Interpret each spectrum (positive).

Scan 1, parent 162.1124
>33%:
162.112 [C7H16NO3+ (precursor)]
8-33%:
60.081 [C3H10N+ loss of C4H6O3] 103.039 [C4H7O3+ loss of C3H9N]
<8%:
70.065 72.045 84.044 84.960 85.028 [C4H5O2+ loss of C3H11NO] 97.028 98.060 102.091 104.042 105.034 114.055 119.988 133.034 137.998 144.065
Annotation: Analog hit: 5-Aminovaleric acid betaine | C[N+](C)(C)CCCCC(=O)[O-] | [M+H]+ | delta +1.9793 | +O -CH2. (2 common, 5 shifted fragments) Ion C7H16NO3+, neutral C7H15NO3. The formula is firmer than the structure. Observed at 0.3 min.

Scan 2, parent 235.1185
>33%:
235.119 [C11H15N4O2+ (precursor)]
8-33%:
70.065 [C4H8N+ pyrrolinium (proline/pyrrolidine immonium)] 84.081 [C5H10N+ loss of C6H5N3O2] 86.097 [C5H12N+ loss of C6H3N3O2] 110.071 [C5H8N3+ histidine immonium]
<8%:
82.053 138.066 [C6H8N3O+ loss of C5H7NO] 162.103 [C9H12N3+ loss of C2H3NO2] 164.107 [C10H14NO+ loss of CHN3O] 166.061 [C7H8N3O2+ loss of C4H7N] 182.118 199.144 200.092 200.128 207.124 [C10H15N4O+ loss of CO] 216.123 217.108 [C11H13N4O+ loss of H2O] 218.103
Annotation: C11H14N4O2, seen as [M+H]+; assigned to Cyclo(his-pro), O=C1C(Cc2cnc[nH]2)N=C(O)C2CCCN12. Class: Carboxylic acids and derivatives. Estimated probability 0.96. Observed at 0.3 min.
Candidates for C11H14N4O2 [M+H]+, with the chance of each: 0.96 Cyclo(his-pro), O=C1C(Cc2cnc[nH]2)N=C(O)C2CCCN12 | 0.04 something else

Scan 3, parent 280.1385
>33%:
216.123 [C10H18NO4+ loss of CH2O2 + H2O] 244.118 [C11H18NO5+ loss of 2 H2O] 262.128 [C11H20NO6+ loss of H2O]
8-33%:
72.081 [C4H10N+] 118.086 [C5H12NO2+ loss of C6H10O5] 130.086 196.097 [C10H14NO3+ loss of CH8O4] 198.112 [C10H16NO3+ loss of CH6O4] 234.134 [C10H20NO5+ loss of CH2O2] 263.131
<8%:
84.081 85.029 [C4H5O2+ loss of C7H17NO5] 97.028 [C5H5O2+ loss of C6H17NO5] 127.039 [C6H7O3+ loss of C5H15NO4] 150.091 [C9H12NO+ loss of C2H10O6] 217.126 245.121 280.139 [C11H22NO7+ (precursor)]
Annotation: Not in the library, but it fragments like a known compound (CC(C)CC(NC(C=O)C(O)C(O)C(O)CO)C(=O)O) offset by -14.0157 = -CH2. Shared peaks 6, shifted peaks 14. Likely C11H21NO7, observed as [M+H]+. The link is tentative. Observed at 0.4 min.

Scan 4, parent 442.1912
>33%:
244.118 [C11H18NO5+ loss of C6H14O7] 262.128 [C11H20NO6+ loss of C6H12O6]
8-33%:
72.081 [C4H10N+] 85.028 [C4H5O2+] 118.086 [C5H12NO2+] 127.039 [C6H7O3+] 130.086 [C6H12NO2+] 196.097 [C10H14NO3+] 216.123 [C10H18NO4+] 263.131 424.181 [C17H30NO11+ loss of H2O]
<8%:
91.039 [C3H7O3+] 97.028 [C5H5O2+] 132.102 [C6H14NO2+] 198.113 [C10H16NO3+] 234.134 [C10H20NO5+] 245.121 277.000
Annotation: Likely formula C17H31NO12 ([M+H]+, ion C17H32NO12+). Estimated probability 0.99. Observed at 0.4 min.

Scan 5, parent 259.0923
>33%:
84.045 [C4H6NO+ loss of C6H9NO5] 130.050 [C5H8NO3+ loss of C5H7NO3]
8-33%:
86.096 [C5H12N+ loss of C5H3NO6] 102.055 [C4H8NO2+ loss of C6H7NO4] 104.107 148.060 [C5H10NO4+ loss of C5H5NO2] 241.082 [C10H13N2O5+ loss of H2O]
<8%:
72.081 [C4H10N+ loss of C6H5NO6] 84.081 [C5H10N+ loss of C5H5NO6] 85.029 [C4H5O2+ loss of C6H10N2O4] 99.044 [C5H7O2+ loss of C5H8N2O4] 126.055 [C6H8NO2+ loss of C4H7NO4] 131.053 143.118 [C7H15N2O+ loss of C3O5] 147.076 [C5H11N2O3+ loss of C5H4O3] 195.077 [C9H11N2O3+ loss of CH2O2 + H2O] 212.129 242.139
Annotation: Composition C10H15N2O6+; not identified further. Estimated probability 1.00. Observed at 0.4 min.

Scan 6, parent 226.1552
>33%:
209.128 [C11H17N2O2+ loss of NH3] 226.155 [C11H20N3O2+ (precursor)]
8-33%:
70.065 [C4H8N+ loss of C7H12N2O2] 84.081 [C5H10N+ loss of C6H10N2O2] 125.071 [C6H9N2O+ loss of C5H11NO] 210.132
<8%:
84.045 86.097 116.071 129.102 153.066 154.073 167.070 177.054 181.098 181.134 [C10H17N2O+ loss of CH3NO] 195.076
Annotation: Likely formula C11H19N3O2 ([M+H]+, ion C11H20N3O2+). Class: Carboxylic acids and derivatives. Estimated probability 0.97. Observed at 0.4 min.
Candidates for C11H19N3O2 [M+H]+, with the chance of each: 0.40 NCCCCC1NC(=O)C2CCCN2C1=O | 0.60 something else

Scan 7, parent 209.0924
>33%:
209.092 [C10H13N2O3+ (precursor)]
8-33%:
71.049 [C4H7O+ loss of C6H6N2O2] 97.065 [C6H9O+ loss of C4H4N2O2] 139.050 [C6H7N2O2+ loss of C4H6O]
<8%:
70.065 [C4H8N+ loss of C6H5NO3] 72.053 86.097 87.044 [C4H7O2+ loss of C6H6N2O] 95.060 108.045 114.066 121.040 [C6H5N2O+ loss of C4H8O2] 125.107 [C7H13N2+ loss of C3O3] 140.054 165.102 [C9H13N2O+ loss of CO2] 177.054 191.082 [C10H11N2O2+ loss of H2O] 192.084
Annotation: Composition C10H13N2O3+; not identified further. Estimated probability 0.94. Observed at 0.4 min.

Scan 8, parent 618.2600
>33%:
258.133 [C12H20NO5+] 276.144 [C12H22NO6+]
8-33%:
85.029 [C4H5O2+] 86.097 [C5H12N+] 88.039 [C3H6NO2+] 97.028 [C5H5O2+] 127.039 [C6H7O3+] 132.102 [C6H14NO2+] 144.102 [C7H14NO2+] 210.113 [C11H16NO3+] 230.139 [C11H20NO4+] 277.148 438.196 [C18H32NO11+ loss of C6H12O6]
<8%:
69.034 [C4H5O+] 145.050 [C6H9O4+] 212.129 [C11H18NO3+] 248.149 [C11H22NO5+] 259.137
Annotation: Likely formula C24H43NO17 ([M+H]+, ion C24H44NO17+). Estimated probability 0.98. Observed at 0.4 min.

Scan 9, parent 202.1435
>33%:
156.138 [C9H18NO+ loss of CH2O2]
8-33%:
144.102 [C7H14NO2+ loss of C3H6O] 157.142 202.144 [C10H20NO3+ (precursor)]
<8%:
69.070 70.065 [C4H8N+ loss of C6H12O3] 84.081 85.089 86.096 [C5H12N+ loss of C5H8O3] 87.068 88.039 88.076 98.096 [C6H12N+ loss of C4H8O3] 100.076 116.107 [C6H14NO+ loss of C4H6O2] 138.128 [C9H16N+ loss of CH2O2 + H2O] 171.063 173.012
Annotation: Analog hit: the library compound | CCC(C)C(NCC(O)C(O)CO)C(=O)O | [M+H]+ | delta -34.0055 | -H2O2. (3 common, 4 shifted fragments) That gives C10H19NO3 ([M+H]+). Likely change: H2O2 fewer. The formula is firmer than the structure. Observed at 0.5 min.

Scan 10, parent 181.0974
>33%:
70.065 [C4H8N+ loss of C5H5NO2] 112.087 136.076 [C8H10NO+ loss of CH3NO] 181.097 [C9H13N2O2+ (precursor)]
8-33%:
56.965 105.033 [C7H5O+ loss of C2H8N2O] 111.969 119.049 [C8H7O+ loss of CH6N2O] 121.065 [C8H9O+ loss of CH4N2O] 123.044 [C7H7O2+ loss of C2H6N2] 125.024 125.071 [C6H9N2O+ loss of C3H4O] 130.982 140.034 153.102 [C8H13N2O+ loss of CO] 162.091 164.107 165.055
Annotation: Composition C9H13N2O2+; not identified further. Estimated probability 0.97. Observed at 0.5 min.

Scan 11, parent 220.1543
>33%:
74.060 [C3H8NO+ loss of C7H14O3]
8-33%:
60.045 [C2H6NO+ loss of C8H16O3] 73.029 [C3H5O2+ loss of C7H17NO2] 86.097 [C5H12N+ loss of C5H10O4] 87.044 [C4H7O2+ loss of C6H15NO2] 95.060 120.057 132.102 [C6H14NO2+ loss of C4H8O2] 141.055 160.061 167.070 173.012 173.128 175.087 176.118 185.081 191.023 202.144 [C10H20NO3+ loss of H2O]
Annotation: Composition C10H22NO4+; not identified further. Estimated probability 0.93. Observed at 0.5 min.

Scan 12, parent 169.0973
>33%:
70.065 [C4H8N+ loss of C4H5NO2] 169.097 [C8H13N2O2+ (precursor)]
8-33%:
98.060 [C5H8NO+ loss of C3H5NO] 120.081 122.088
<8%:
71.069 72.045 [C3H6NO+ loss of C5H7NO] 84.960 96.081 109.028 121.084 123.080 124.076 [C7H10NO+ loss of CH3NO] 125.107 [C7H13N2+ loss of CO2] 128.951 141.055 141.102 [C7H13N2O+ loss of CO] 152.070
Annotation: Likely formula C8H12N2O2 ([M+H]+, ion C8H13N2O2+). Estimated probability 0.97. Observed at 0.5 min.
Candidates for C8H12N2O2 [M+H]+, with the chance of each: 0.48 Cyclo(-Ala-Pro), CC1N=C(O)C2CCCN2C1=O | 0.52 something else

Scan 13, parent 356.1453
>33%:
70.065 [C4H8N+] 84.044 [C4H6NO+] 102.055 [C4H8NO2+] 148.060 [C5H10NO4+] 181.097 [C9H13N2O2+ loss of C6H9NO5] 209.092 [C10H13N2O3+ loss of C5H9NO4]
8-33%:
89.060 [C4H9O2+] 130.050 [C5H8NO3+] 182.101
<8%:
73.029 [C3H5O2+] 116.070 120.081 [C8H10N+] 133.086 140.068 149.064 210.095 245.113 [C10H17N2O5+ loss of C5H5NO2] 338.135
Annotation: Likely formula C15H21N3O7 ([M+H]+, ion C15H22N3O7+). Estimated probability 0.93. Observed at 0.5 min.
Candidates, with the chance of each: 0.18 O=C(O)CCC(NC(=O)C1CCCN1C(=O)C1CCC(=O)N1)C(=O)O as [M+H]+ (in silico) | 0.04 Glu-Pro-Glu, NC(CCC(=O)O)C(=O)N1CCCC1C(=O)NC(CCC(=O)O)C(=O)O as [M+H-H2O]+ | 0.78 something else

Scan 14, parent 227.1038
>33%:
70.065 [C4H8N+ pyrrolinium (proline/pyrrolidine immonium)] 84.045 [C4H6NO+ loss of C6H9NO3] 116.071 [C5H10NO2+ loss of C5H5NO2] 181.097 [C9H13N2O2+ loss of CH2O2] 209.092 [C10H13N2O3+ loss of H2O]
8-33%:
183.113 [C9H15N2O2+ loss of CO2] 227.104 [C10H15N2O4+ (precursor)]
<8%:
71.069 86.097 [C5H12N+ loss of C5H3NO4] 87.044 112.087 114.066 117.074 165.102 167.069 182.101 184.116 210.095
Annotation: C10H14N2O4, seen as [M+H]+. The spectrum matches PyroGlu-Pro, O=C1CCC(C(=O)N2CCCC2C(=O)O)N1 (MSI level 2). Observed at 0.6 min.

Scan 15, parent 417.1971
>33%:
70.065 [C4H8N+] 203.103 [C8H15N2O4+]
8-33%:
187.108 [C8H15N2O3+] 204.106
<8%:
71.069 72.081 [C4H10N+] 73.029 86.096 89.060 120.080 127.086 133.086 140.068 166.086 185.092 215.103 222.044 250.039
Annotation: Likely formula C17H28N4O8 ([M+H]+, ion C17H29N4O8+). Estimated probability 0.95. Observed at 0.6 min.
Candidates for C17H28N4O8 [M+H]+, with the chance of each: 0.16 CC(C)C(NC(=O)C(N)CC(=O)O)C(=O)N1CCCC1C(=O)NC(CO)C(=O)O (in silico) | 0.84 something else

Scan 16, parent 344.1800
>33%:
72.081 [C4H10N+] 105.034 [C7H5O+] 116.071 [C5H10NO2+] 163.075 [C10H11O2+ loss of C5H15N3O4] 201.123 [C9H17N2O3+ loss of C6H9NO3] 229.118 [C10H17N2O4+ loss of C5H9NO2]
8-33%:
70.065 [C4H8N+] 89.060 [C4H9O2+] 102.055 [C4H8NO2+] 164.078 227.103 [C10H15N2O4+ loss of C5H11NO2]
<8%:
86.096 [C5H12N+] 106.037 117.074 133.086 [C6H13O3+] 140.068 202.126 327.200
Annotation: Likely formula C15H25N3O6 ([M+H]+, ion C15H26N3O6+). Estimated probability 0.99. Observed at 0.6 min.
Candidates for C15H25N3O6 [M+H]+, with the chance of each: 0.13 Glu-Val-Pro, CC(C)C(NC(=O)C(N)CCC(=O)O)C(=O)N1CCCC1C(=O)O | 0.87 something else

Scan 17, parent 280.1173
>33%:
116.071 [C5H10NO2+ loss of C9H8O3] 136.076 [C8H10NO+ loss of C6H8O4] 234.113 [C13H16NO3+ loss of CH2O2]
8-33%:
70.065 [C4H8N+] 72.081 [C4H10N+] 87.044 [C4H7O2+ loss of C10H11NO3] 91.054 [C7H7+ loss of C7H11NO5] 120.081 [C8H10N+ loss of C6H8O5] 123.044 [C7H7O2+ loss of C7H11NO3] 131.058 132.081 [C9H10N+ loss of C5H8O5] 137.079 149.023 [C8H5O3+ loss of C6H13NO2] 221.091 233.070 [C12H11NO4+•] 251.080 [C12H13NO5+•] 262.107 [C14H16NO4+ loss of H2O] 280.118 [C14H18NO5+ (precursor)]
Annotation: Composition C14H18NO5+; not identified further. Possibly formed in the source. Estimated probability 1.00. Observed at 0.6 min.

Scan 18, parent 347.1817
>33%:
186.113 [C9H16NO3+ loss of C6H11NO4] 293.149 [C15H21N2O4+ loss of 3 H2O]
8-33%:
72.081 [C4H10N+] 84.045 [C4H6NO+] 86.097 [C5H12N+] 116.071 [C5H10NO2+] 140.068 148.061 [C5H10NO4+ loss of C10H17NO3] 149.060 [C9H9O2+ loss of C6H18N2O5] 150.091 [C9H12NO+ loss of C6H15NO6] 168.102 [C9H14NO2+ loss of C6H13NO5] 187.115 201.124 [C9H17N2O3+ loss of C6H10O4] 204.124 [C9H18NO4+ loss of C6H9NO3] 283.060 311.159 [C15H23N2O5+ loss of 2 H2O] 329.171 [C15H25N2O6+ loss of H2O]
<8%:
70.065 [C4H8N+]
Annotation: Likely formula C15H26N2O7 ([M+H]+, ion C15H27N2O7+). Estimated probability 0.72. Observed at 0.6 min.

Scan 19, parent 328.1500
>33%:
116.071 [C5H10NO2+]
8-33%:
70.065 [C4H8N+] 74.060 [C3H8NO+] 89.060 [C4H9O2+] 133.086 [C6H13O3+ loss of C8H9N3O3] 140.071 [C7H10NO2+ loss of C7H12N2O4] 310.128
<8%:
73.029 [C3H5O2+] 84.045 [C4H6NO+] 117.074 166.086 185.092 [C8H13N2O3+ loss of C6H9NO3] 213.087 [C9H13N2O4+ loss of C5H9NO2] 214.126 244.097 264.123 283.175 292.118
Annotation: Likely formula C14H21N3O6 ([M+H]+, ion C14H22N3O6+). Estimated probability 0.91. Observed at 0.7 min.

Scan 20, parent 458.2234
>33%:
70.065 [C4H8N+] 230.113 [C9H16N3O4+]
8-33%:
140.068 201.123 [C9H17N2O3+] 213.087 [C9H13N2O4+] 231.117
<8%:
81.880 86.097 [C5H12N+] 87.045 102.103 133.061 [C4H9N2O3+] 220.189
Annotation: Composition C19H32N5O8+; not identified further. Estimated probability 1.00. Observed at 0.9 min.

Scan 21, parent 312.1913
>33%:
70.065 [C4H8N+] 116.071 [C5H10NO2+ loss of C10H16N2O2] 169.134 [C9H17N2O+ loss of C6H9NO3] 197.128 [C10H17N2O2+ loss of C5H9NO2]
8-33%:
73.029 [C3H5O2+] 89.060 183.099 248.128 [C14H18NO3+ loss of CH8N2O] 267.051 276.122 294.133
<8%:
71.069 74.097 [C4H12N+] 133.086 170.138 198.131 213.123 215.139
Annotation: Likely formula C15H25N3O4 ([M+H]+, ion C15H26N3O4+). Estimated probability 0.97. Observed at 1.1 min.
Candidates for C15H25N3O4 [M+H]+, with the chance of each: 0.15 Pro-Val-Pro, CC(C)C(NC(=O)C1CCCN1)C(=O)N1CCCC1C(=O)O | 0.12 Val-pro-pro, CC(C)C(N)C(=O)N1CCCC1C(=O)N1CCCC1C(=O)O | 0.73 something else

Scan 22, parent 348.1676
>33%:
151.075 [C9H11O2+ loss of C6H15NO6]
8-33%:
85.028 [C4H5O2+] 152.079 169.086 [C9H13O3+ loss of C6H13NO5]
<8%:
71.900 74.061 86.097 97.028 [C5H5O2+] 97.853 108.973 120.923 132.102 145.049 [C6H9O4+] 171.076 303.087 315.117
Annotation: Likely formula C15H22O8 ([M+NH4]+, ion C15H26NO8+). Estimated probability 0.92. Observed at 1.1 min.

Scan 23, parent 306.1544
>33%:
103.039 [C4H7O3+] 131.070 [C6H11O3+ loss of C7H13NO4]
8-33%:
85.029 [C4H5O2+] 113.060 [C6H9O2+ loss of C7H15NO5] 130.086 [C6H12NO2+ loss of C7H12O5] 260.149 [C12H22NO5+ loss of CH2O2]
<8%:
59.049 84.081 86.096 87.044 90.977 102.091 [C5H12NO+] 104.042 132.074 152.965 235.265 264.180 306.158 [C13H24NO7+ (precursor)]
Annotation: Ion formula probably C13H24NO7+. Estimated probability 0.51. Observed at 1.2 min.

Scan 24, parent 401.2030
>33%:
72.081 [C4H10N+] 116.071 [C5H10NO2+] 140.068 187.071 [C7H11N2O4+]
8-33%:
70.065 [C4H8N+] 159.076 [C6H11N2O3+] 241.119 [C11H17N2O4+ loss of C6H12N2O3] 286.140 [C12H20N3O5+ loss of C5H9NO2]
<8%:
55.055 66.958 86.097 89.060 133.086 152.045 215.139 [C10H19N2O3+ loss of C7H10N2O4] 232.928 242.122 394.997
Annotation: Likely formula C17H28N4O7 ([M+H]+, ion C17H29N4O7+). Estimated probability 0.97. Observed at 1.4 min.

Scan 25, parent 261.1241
>33%:
70.065 [C4H8N+ loss of C10H9NO3] 136.076 [C8H10NO+ loss of C6H7NO2] 261.124 [C14H17N2O3+ (precursor)]
8-33%:
95.049 98.060 [C5H8NO+ loss of C9H9NO2] 107.049 [C7H7O+ loss of C7H10N2O2] 153.091 155.082 [C7H11N2O2+ loss of C7H6O] 233.129 [C13H17N2O2+ loss of CO]
<8%:
71.069 98.975 109.065 116.986 137.079 147.044 [C9H7O2+ loss of C5H10N2O] 149.097 154.074 193.044
Annotation: Formula C14H16N2O3, ion [M+H]+. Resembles cyclo(tyrosyl-prolyl) (O=C1C(Cc2ccc(O)cc2)N=C(O)C2CCCN12) but not peak for peak; possibly an isomer. Observed at 1.5 min.

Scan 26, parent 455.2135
>33%:
70.065 [C4H8N+] 215.139 [C10H19N2O3+]
8-33%:
216.143
<8%:
71.069 84.045 [C4H6NO+] 102.055 129.066 140.068 155.034 167.082 169.134 [C9H17N2O+] 195.076 213.087 241.082 338.133
Annotation: Composition C20H31N4O8+; not identified further. Estimated probability 0.96. Observed at 1.7 min.

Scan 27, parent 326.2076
>33%:
70.065 [C4H8N+] 116.071 [C5H10NO2+] 183.149 [C10H19N2O+ loss of C6H9NO3] 211.144 [C11H19N2O2+ loss of C5H9NO2]
8-33%:
89.060 184.153
<8%:
71.069 86.097 [C5H12N+] 87.044 112.087 114.092 117.074 133.086 212.148 229.155 [C11H21N2O3+ loss of C5H7NO] 307.151 309.168 326.205 [C16H28N3O4+ (precursor)]
Annotation: Likely formula C16H27N3O4 ([M+H]+, ion C16H28N3O4+). Estimated probability 0.99. Observed at 1.7 min.
Candidates for C16H27N3O4 [M+H]+, with the chance of each: 0.21 Pro-Leu-Pro, CC(C)CC(NC(=O)C1CCCN1)C(=O)N1CCCC1C(=O)O | 0.18 Pro-Ile-Pro, CCC(C)C(NC(=O)C1CCCN1)C(=O)N1CCCC1C(=O)O | 0.61 something else

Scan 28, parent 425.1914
>33%:
116.071 [C5H10NO2+] 264.122 [C14H18NO4+ loss of C6H11NO4] 341.150 [C19H21N2O4+ loss of CH8O4] 389.171 [C20H25N2O6+ loss of 2 H2O]
8-33%:
70.066 [C4H8N+] 120.081 [C8H10N+] 140.068 171.080 [C12H11O+] 198.091 [C13H12NO+] 228.103 [C14H14NO2+ loss of C6H15NO6] 244.097 [C14H14NO3+ loss of C6H15NO5] 246.112 [C14H16NO3+ loss of C6H13NO5] 263.139 [C14H19N2O3+ loss of C6H10O5] 342.153 390.174 407.180 [C20H27N2O7+ loss of H2O]
<8%:
114.055 [C5H8NO2+] 371.162 [C20H23N2O5+ loss of 3 H2O]
Annotation: Likely formula C20H28N2O8 ([M+H]+, ion C20H29N2O8+). Estimated probability 0.95. Observed at 1.8 min.
Candidates for C20H28N2O8 [M+H]+, with the chance of each: 0.13 O=C(CNC(Cc1ccccc1)C(=O)N1CCCC1C(=O)O)C(O)C(O)C(O)CO (in silico) | 0.04 O=C(O)C1CCCN1C(=O)C(Cc1ccccc1)NCC1(O)OC(CO)C(O)C1O (in silico) | 0.83 something else

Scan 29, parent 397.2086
>33%:
70.065 [C4H8N+]
8-33%:
183.149 [C10H19N2O+] 229.155 [C11H21N2O3+ loss of C7H8N2O3] 266.113 [C12H16N3O4+ loss of C6H13NO2] 351.203 [C17H27N4O4+ loss of CH2O2]
<8%:
71.069 84.045 86.097 114.091 140.069 169.061 183.077 184.152 211.144 230.159 238.119 267.116 352.207
Annotation: Likely formula C18H28N4O6 ([M+H]+, ion C18H29N4O6+). Estimated probability 0.91. Observed at 1.9 min.
Candidates for C18H28N4O6 [M+H]+, with the chance of each: 0.11 CCC(C)C(NC(=O)C1CCCN1C(=O)CNC(=O)C1CCC(=O)N1)C(=O)O (in silico) | 0.03 CC(C)CC(NC(=O)C1CCCN1C(=O)CNC(=O)C1CCC(=O)N1)C(=O)O (in silico) | 0.86 something else

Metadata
Source: Homo sapiens
Instrument: Q Exactive
Material: oral cavity swab
Extract: ethanol-water (9:1)
Time: day 14
Method: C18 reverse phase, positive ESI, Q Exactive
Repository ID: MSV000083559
